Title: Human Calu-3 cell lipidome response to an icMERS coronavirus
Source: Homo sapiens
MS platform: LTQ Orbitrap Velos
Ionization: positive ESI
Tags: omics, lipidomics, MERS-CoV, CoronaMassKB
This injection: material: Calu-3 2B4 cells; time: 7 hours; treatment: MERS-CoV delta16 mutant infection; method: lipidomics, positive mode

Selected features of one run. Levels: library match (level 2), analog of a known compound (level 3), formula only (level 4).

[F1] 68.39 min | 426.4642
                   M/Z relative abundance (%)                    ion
              338.3772                     88 C23H48N+ (loss of C5H12O)
              339.3851                      7
              340.3927                      8 C23H50N+ (loss of C5H10O)
              356.3876                     68 C23H50NO+ (loss of C5H10)
              426.4659                    100            precursor
ID: Ion formula C28H60NO+; adduct and structure open. Likely class: Organonitrogen compounds.

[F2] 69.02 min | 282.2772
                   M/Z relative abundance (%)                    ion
               95.0850                     14 C7H11+ (loss of C11H25NO)
               97.1007                     26 C7H13+ (loss of C11H23NO)
              100.0752                     12 C5H10NO+ (loss of C13H26)
              109.1008                     14 C8H13+ (loss of C10H23NO)
              111.1164                     17 C8H15+ (loss of C10H21NO)
              114.0910                     19 C6H12NO+ (loss of C12H24)
              121.1008                     15 C9H13+ (loss of C9H23NO)
              128.1066                     16 C7H14NO+ (loss of C11H22)
              135.1165                     21 C10H15+ (loss of C8H21NO)
              149.1322                     19 C11H17+ (loss of C7H19NO)
              163.1478                     13
              247.2413                     47 C18H31+ (loss of H2O + NH3)
              265.2520                     38 C18H33O+ (loss of NH3)
              282.2783                    100            precursor
ID: Lipid FA 18:1 amide (C18H35NO, [M+H]+), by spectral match. The chain is known only by its carbons and double bonds. (fatty acid amide)

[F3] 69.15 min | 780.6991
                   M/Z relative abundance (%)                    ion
               95.0850                     24               C7H11+
               97.1007                     10               C7H13+
              109.1008                     19               C8H13+
              123.1165                     14               C9H15+
              211.2051                     14             C14H27O+
              481.4235                     28            C30H57O4+
              495.4394                     42            C31H59O4+
              507.4396                     43            C32H59O4+
              509.4549                     61            C32H61O4+
              521.4550                     51            C33H61O4+
              523.4704                     10            C33H63O4+
              535.4705                    100            C34H63O4+
              549.4863                     22            C35H65O4+
              563.5014                     29            C36H67O4+
ID: [M+NH4]+ of TG 45:1, C48H90O6 (rule-based lipid annotation).

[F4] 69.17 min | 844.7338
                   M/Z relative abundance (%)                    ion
               95.0850                      7               C7H11+
              109.1007                      6               C8H13+
              121.1008                      5               C9H13+
              135.1164                      5              C10H15+
              184.0728                    100            C9H12O4+•
              545.4549                     10            C35H61O4+
              547.4700                     13            C35H63O4+
              549.4854                      7            C35H65O4+
              573.4860                     15            C37H65O4+
              575.5016                      4            C37H67O4+
              599.5009                      7            C39H67O4+
              844.7335                      7            precursor
ID: C53H94O6, seen as [M+NH4]+: TG 50:4. Only the total of carbons and double bonds is known. Belongs to triacylglycerol.

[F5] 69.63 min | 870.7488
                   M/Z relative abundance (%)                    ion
               95.0850                     18               C7H11+
              109.1007                     14               C8H13+
              131.0853                     10              C10H11+
              184.0728                    100
              313.2514                     20             C22H33O+
              314.2547                     10
              523.4702                     23            C33H63O4+
              524.4743                     16
              549.4866                      9            C35H65O4+
              550.4901                      9
              597.4857                     13            C39H65O4+
              598.4882                     12
              625.5167                     12            C41H69O4+
              626.5198                     13
ID: triacylglycerol; TG 52:5; C55H96O6; [M+NH4]+.

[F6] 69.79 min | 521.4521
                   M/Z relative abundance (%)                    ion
               95.0850                     66               C7H11+
               97.1007                     27               C7H13+
              107.0851                      9               C8H11+
              109.1008                     49               C8H13+
              111.1164                     15               C8H15+
              121.1009                     31               C9H13+
              123.1165                     26               C9H15+
              135.1165                     30              C10H15+
              137.1322                     15              C10H17+
              149.1322                     14              C11H17+
              211.2051                     15             C14H27O+
              219.2101                     11              C16H27+
              237.2207                     14             C16H29O+
              521.4548                    100            precursor
ID: Ion formula C33H61O4+; adduct and structure open. Likely class: Glycerolipids.

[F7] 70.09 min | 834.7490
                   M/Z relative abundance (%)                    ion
               95.0850                     31               C7H11+
              109.1007                     18               C8H13+
              121.1008                     15               C9H13+
              135.1166                     18              C10H15+
              184.0732                     29
              265.2513                     17             C18H33O+
              535.4705                    100            C34H63O4+
              536.4756                     19
              549.4866                     81            C35H65O4+
              550.4885                     16
              561.4853                     31            C36H65O4+
              563.5020                     63            C36H67O4+
              575.5027                     32            C37H67O4+
              589.5170                     57            C38H69O4+
ID: [M+NH4]+ of TG 49:2, C52H96O6 (rule-based lipid annotation). Only the total of carbons and double bonds is known.

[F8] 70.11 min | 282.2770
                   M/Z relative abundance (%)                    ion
               95.0850                     16 C7H11+ (loss of C11H25NO)
               97.1006                     27 C7H13+ (loss of C11H23NO)
              100.0752                     11 C5H10NO+ (loss of C13H26)
              109.1007                     13 C8H13+ (loss of C10H23NO)
              111.1163                     17 C8H15+ (loss of C10H21NO)
              114.0909                     20 C6H12NO+ (loss of C12H24)
              121.1008                     14 C9H13+ (loss of C9H23NO)
              128.1066                     15 C7H14NO+ (loss of C11H22)
              135.1165                     24 C10H15+ (loss of C8H21NO)
              149.1321                     19 C11H17+ (loss of C7H19NO)
              163.1477                     13
              247.2413                     46 C18H31+ (loss of H2O + NH3)
              265.2520                     38 C18H33O+ (loss of NH3)
              282.2783                    100            precursor
ID: C18H35NO, seen as [M+H]+: FA 18:1 amide. The chain is known only by its carbons and double bonds. Compound class: fatty acid amide.

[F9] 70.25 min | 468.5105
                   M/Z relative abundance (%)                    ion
              272.2940                     17 C17H38NO+ (loss of C14H28)
              282.3147                      4 C19H40N+ (loss of C12H26O)
              338.3773                     73 C23H48N+ (loss of C8H18O)
              339.3849                      5
              340.3926                     33 C23H50N+ (loss of C8H16O)
              356.3875                    100 C23H50NO+ (loss of C8H16)
              424.4870                      4 C29H62N+ (loss of C2H4O)
              468.5125                     77            precursor
ID: Ion C31H66NO+, likely [M]+ of C31H66NO; structure open.

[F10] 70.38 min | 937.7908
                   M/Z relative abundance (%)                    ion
               93.0694                     42                C7H9+
               95.0849                    100               C7H11+
              109.1006                     56               C8H13+
              119.0851                     46               C9H11+
              121.1011                     63               C9H13+
              131.0850                     54              C10H11+
              133.1008                     50              C10H13+
              135.1164                     62              C10H15+
              283.2611                     43
              311.2931                     78
              589.5170                     44            C38H69O4+
              590.5208                     70
              638.5203                     50
              919.9350                     42
ID: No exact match. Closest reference: TG 57:7 ([M+NH4]+ 936.8015), shifted by +0.9952 (+N -CH). Likely C59H101NO6, observed as [M+NH4]+. The formula is firmer than the structure.

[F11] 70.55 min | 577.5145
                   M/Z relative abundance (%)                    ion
               95.0850                     37               C7H11+
               97.1007                     16               C7H13+
              109.1008                     27               C8H13+
              111.1164                      8               C8H15+
              121.1009                     15               C9H13+
              123.1165                     14               C9H15+
              135.1165                     15              C10H15+
              137.1322                      6              C10H17+
              149.1322                      8              C11H17+
              151.1479                      4              C11H19+
              239.2365                     12             C16H31O+
              247.2414                      8              C18H31+
              265.2521                     17             C18H33O+
              577.5173                    100            precursor
ID: Ion formula C37H69O4+; adduct and structure open. Likely class: Glycerolipids.

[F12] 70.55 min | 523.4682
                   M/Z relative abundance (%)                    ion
               95.0850                    100               C7H11+
               97.1006                     23               C7H13+
              109.1007                     63               C8H13+
              111.1163                     13               C8H15+
              123.1164                     34               C9H15+
              137.1322                     13              C10H17+
              211.2050                     15             C14H27O+
              239.2365                      7             C16H31O+
              523.4701                     34            precursor
ID: Ion formula C33H63O4+; adduct and structure open. Likely class: Glycerolipids.

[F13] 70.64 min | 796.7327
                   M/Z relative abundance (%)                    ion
               95.0850                     10               C7H11+
              109.1008                      8               C8H13+
              123.1164                      5               C9H15+
              211.2051                      8             C14H27O+
              239.2364                     11             C16H31O+
              495.4393                     12            C31H59O4+
              523.4702                    100            C33H63O4+
              551.5015                     60            C35H67O4+
              579.5330                      5            C37H71O4+
ID: Level 3: TG 46:0 | C49H94O6 | [M+NH4]+. Only the total of carbons and double bonds is known.

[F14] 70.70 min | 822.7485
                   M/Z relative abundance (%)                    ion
               95.0850                     13               C7H11+
               97.1006                      5               C7H13+
              109.1007                     10               C8H13+
              123.1164                      7               C9H15+
              135.1164                      5              C10H15+
              211.2050                      6             C14H27O+
              239.2362                     11             C16H31O+
              265.2516                      6             C18H33O+
              313.2728                      5            C19H37O3+
              521.4553                      7            C33H61O4+
              523.4702                     43            C33H63O4+
              549.4861                    100            C35H65O4+
              551.5012                     41            C35H67O4+
              577.5172                     42            C37H69O4+
ID: [M+NH4]+ of TG 48:1, C51H96O6 (rule-based lipid annotation).

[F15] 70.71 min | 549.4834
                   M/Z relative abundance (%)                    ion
               95.0850                     56               C7H11+
               97.1006                     25               C7H13+
              109.1007                     39               C8H13+
              111.1163                     12               C8H15+
              121.1008                     29               C9H13+
              123.1164                     24               C9H15+
              135.1164                     29              C10H15+
              137.1321                     16              C10H17+
              149.1321                     13              C11H17+
              211.2048                      9             C14H27O+
              219.2100                     11              C16H27+
              237.2204                     12             C16H29O+
              239.2363                     10             C16H31O+
              549.4860                    100            precursor
ID: Ion formula C35H65O4+; adduct and structure open. Likely class: Glycerolipids.

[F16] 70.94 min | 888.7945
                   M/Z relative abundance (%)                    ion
               95.0850                     19               C7H11+
               97.1006                     10               C7H13+
              109.1008                     13               C8H13+
              121.1008                     14               C9H13+
              135.1165                     16              C10H15+
              251.2363                     11             C17H31O+
              265.2519                     23             C18H33O+
              575.5019                     10            C37H67O4+
              589.5169                    100            C38H69O4+
              590.5209                     86
              603.5330                     45            C39H71O4+
              604.5364                     38
              617.5489                      9            C40H73O4+
              618.5519                      9
ID: triacylglycerol; TG 53:3; C56H102O6; [M+NH4]+. Sum composition; the individual chains are not resolved.

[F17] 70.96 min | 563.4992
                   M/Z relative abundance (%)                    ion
               95.0850                     71               C7H11+
               97.1007                     29               C7H13+
              107.0851                      9               C8H11+
              109.1008                     46               C8H13+
              111.1164                     14               C8H15+
              121.1009                     28               C9H13+
              123.1165                     24               C9H15+
              135.1165                     29              C10H15+
              137.1322                     14              C10H17+
              149.1322                     16              C11H17+
              151.1479                      9              C11H19+
              239.2363                     10             C16H31O+
              251.2362                     15             C17H31O+
              563.5018                    100            precursor
ID: Ion formula C36H67O4+; adduct and structure open. Likely class: Glycerolipids.

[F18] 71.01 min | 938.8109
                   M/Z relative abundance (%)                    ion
               91.0538                     35                C7H7+
               95.0851                     66               C7H11+
              109.1008                     43               C8H13+
              119.0852                     34               C9H11+
              121.1009                     38               C9H13+
              131.0853                     43              C10H11+
              133.1009                     30              C10H13+
              135.1165                     33              C10H15+
              145.1010                     29              C11H13+
              591.5331                     54            C38H71O4+
              592.5364                    100
              618.5523                     31
              640.5368                     44
              652.5366                     34
ID: triacylglycerol; TG 57:6; C60H104O6; [M+NH4]+. Only the total of carbons and double bonds is known.

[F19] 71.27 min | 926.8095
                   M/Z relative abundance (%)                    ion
               91.0537                     38                C7H7+
               95.0850                     63               C7H11+
              109.1008                     42               C8H13+
              119.0852                     40               C9H11+
              131.0853                     39              C10H11+
              133.1008                     38              C10H13+
              203.1789                     48              C15H23+
              579.5331                     53            C37H71O4+
              580.5366                     87
              605.5496                     48            C39H73O4+
              606.5519                    100
              625.5174                     37            C41H69O4+
              626.5205                     92
              654.5524                     74
ID: [M+NH4]+ of TG 56:5, C59H104O6 (rule-based lipid annotation). Only the total of carbons and double bonds is known.

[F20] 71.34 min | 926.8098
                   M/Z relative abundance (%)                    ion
               91.0537                     35                C7H7+
               95.0850                     43               C7H11+
              109.1008                     30               C8H13+
              119.0851                     35               C9H11+
              131.0852                     31              C10H11+
              133.1008                     33              C10H13+
              203.1788                     52              C15H23+
              339.2887                     36            C21H39O3+
              341.3040                     45            C21H41O3+
              579.5334                     68            C37H71O4+
              605.5493                    100            C39H73O4+
              606.5518                     33
              625.5178                     64            C41H69O4+
              653.5486                     43            C43H73O4+
ID: [M+NH4]+ of TG 56:5, C59H104O6 (rule-based lipid annotation). Sum composition; the individual chains are not resolved.

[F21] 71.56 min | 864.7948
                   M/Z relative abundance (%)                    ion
               95.0849                     18               C7H11+
               97.1006                     10               C7H13+
              109.1007                     12               C8H13+
              111.1164                      6               C8H15+
              123.1166                      9               C9H15+
              137.1317                      6              C10H17+
              239.2362                     11             C16H31O+
              265.2519                     13             C18H33O+
              551.5009                     16            C35H67O4+
              563.5018                     20            C36H67O4+
              565.5174                     80            C36H69O4+
              577.5172                     73            C37H69O4+
              591.5326                    100            C38H71O4+
              605.5485                     11            C39H73O4+
ID: triacylglycerol; TG 51:1; C54H102O6; [M+NH4]+.

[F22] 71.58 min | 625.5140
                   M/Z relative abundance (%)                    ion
               91.0537                     73                C7H7+
               93.0693                     54                C7H9+
               95.0850                    100               C7H11+
               97.1006                     28               C7H13+
              105.0693                     59                C8H9+
              107.0851                     32               C8H11+
              109.1007                     51               C8H13+
              117.0695                     36                C9H9+
              119.0850                     62               C9H11+
              121.1007                     44               C9H13+
              131.0852                     47              C10H11+
              133.1008                     34              C10H13+
              135.1165                     28              C10H15+
              339.2886                     28            C21H39O3+
ID: Ion formula C41H69O4+; adduct and structure open. Likely class: Glycerolipids.

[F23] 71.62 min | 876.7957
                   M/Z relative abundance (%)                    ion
               95.0850                     14               C7H11+
              109.1007                     12               C8H13+
              121.1008                      9               C9H13+
              135.1164                      7              C10H15+
              239.2363                      7             C16H31O+
              247.2413                      7              C18H31+
              265.2518                     14             C18H33O+
              313.2728                     10            C19H37O3+
              339.2885                      8            C21H39O3+
              575.5023                     27            C37H67O4+
              577.5171                    100            C37H69O4+
              579.5327                     20            C37H71O4+
              603.5329                     60            C39H71O4+
              605.5485                     13            C39H73O4+
ID: [M+NH4]+ of TG 52:2, C55H102O6 (rule-based lipid annotation). Sum composition; the individual chains are not resolved.

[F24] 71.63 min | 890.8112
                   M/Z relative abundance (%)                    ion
               95.0850                     17               C7H11+
               97.1007                      9               C7H13+
              109.1007                     13               C8H13+
              121.1009                      9               C9H13+
              123.1166                      7               C9H15+
              135.1165                      7              C10H15+
              265.2517                     15             C18H33O+
              279.2675                      7             C19H35O+
              577.5173                     42            C37H69O4+
              589.5159                      9            C38H69O4+
              591.5325                    100            C38H71O4+
              603.5322                     26            C39H71O4+
              605.5500                     13            C39H73O4+
              617.5491                     41            C40H73O4+
ID: Level 3: TG 53:2 | C56H104O6 | [M+NH4]+. Sum composition; the individual chains are not resolved.

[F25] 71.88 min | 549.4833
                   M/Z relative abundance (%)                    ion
               95.0850                     48               C7H11+
               97.1007                     20               C7H13+
              109.1008                     31               C8H13+
              111.1164                     10               C8H15+
              121.1009                     24               C9H13+
              123.1165                     22               C9H15+
              135.1165                     24              C10H15+
              137.1323                     13              C10H17+
              149.1321                     11              C11H17+
              211.2051                      8             C14H27O+
              219.2102                      9              C16H27+
              237.2207                     12             C16H29O+
              239.2366                      9             C16H31O+
              549.4863                    100            precursor
ID: Ion formula C35H65O4+; adduct and structure open. Likely class: Glycerolipids.

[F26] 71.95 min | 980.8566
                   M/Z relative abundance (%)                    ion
               91.0536                     23                C7H7+
               95.0850                     55               C7H11+
              109.1007                     31               C8H13+
              119.0851                     25               C9H11+
              121.1008                     26               C9H13+
              131.0852                     38              C10H11+
              133.1009                     24              C10H13+
              135.1164                     28              C10H15+
              201.1631                     25              C15H21+
              313.2515                     34             C22H33O+
              633.5801                    100            C41H77O4+
              653.5487                     55            C43H73O4+
              679.5641                     62            C45H75O4+
              681.5798                     39            C45H77O4+
ID: triacylglycerol; TG 60:6; C63H110O6; [M+NH4]+.

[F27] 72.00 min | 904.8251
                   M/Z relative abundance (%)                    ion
              109.0999                      8               C8H13+
              192.0664                      6
              222.7763                      6
              265.2514                      8             C18H33O+
              277.3136                      6
              313.1265                      6
              357.6692                      6
              393.3076                      7
              577.5211                     26
              579.7979                      6
              586.3630                      8
              603.5293                     40
              605.5481                    100            C39H73O4+
              631.5595                     19
ID: [M+NH4]+ of TG 54:2, C57H106O6 (rule-based lipid annotation). Sum composition; the individual chains are not resolved.

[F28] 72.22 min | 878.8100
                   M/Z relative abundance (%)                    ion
               95.0850                     17               C7H11+
               97.1006                      9               C7H13+
              109.1007                     14               C8H13+
              121.1008                      6               C9H13+
              123.1164                      9               C9H15+
              135.1164                      6              C10H15+
              239.2364                     10             C16H31O+
              265.2519                     12             C18H33O+
              267.2677                      7             C18H35O+
              551.5014                      8            C35H67O4+
              577.5172                    100            C37H69O4+
              579.5329                     92            C37H71O4+
              605.5488                     93            C39H73O4+
              607.5638                      7            C39H75O4+
ID: Level 3: TG 52:1 | C55H104O6 | [M+NH4]+.

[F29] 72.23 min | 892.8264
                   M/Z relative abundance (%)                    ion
               95.0849                     27               C7H11+
               97.1006                     14               C7H13+
              109.1007                     21               C8H13+
              111.1164                      8               C8H15+
              123.1164                     15               C9H15+
              265.2521                     14             C18H33O+
              311.2364                     16             C22H31O+
              565.5140                     17
              577.5170                     29            C37H69O4+
              579.5324                     22            C37H71O4+
              591.5324                    100            C38H71O4+
              593.5488                     91            C38H73O4+
              605.5487                     79            C39H73O4+
              619.5629                     71            C40H75O4+
ID: Lipid: TG 53:1 (C56H106O6, [M+NH4]+).

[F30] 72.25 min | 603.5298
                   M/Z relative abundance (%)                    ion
               93.0694                     13                C7H9+
               95.0850                     65               C7H11+
               97.1007                     31               C7H13+
              107.0851                     14               C8H11+
              109.1008                     46               C8H13+
              111.1164                     18               C8H15+
              121.1009                     46               C9H13+
              123.1165                     20               C9H15+
              135.1165                     43              C10H15+
              149.1321                     22              C11H17+
              163.1478                      9              C12H19+
              247.2414                     20              C18H31+
              265.2520                     40             C18H33O+
              603.5331                    100            precursor
ID: Ion C39H71O4+, likely [M+H-H2O]+ of C39H72O5; structure open. Likely class: Glycerolipids.
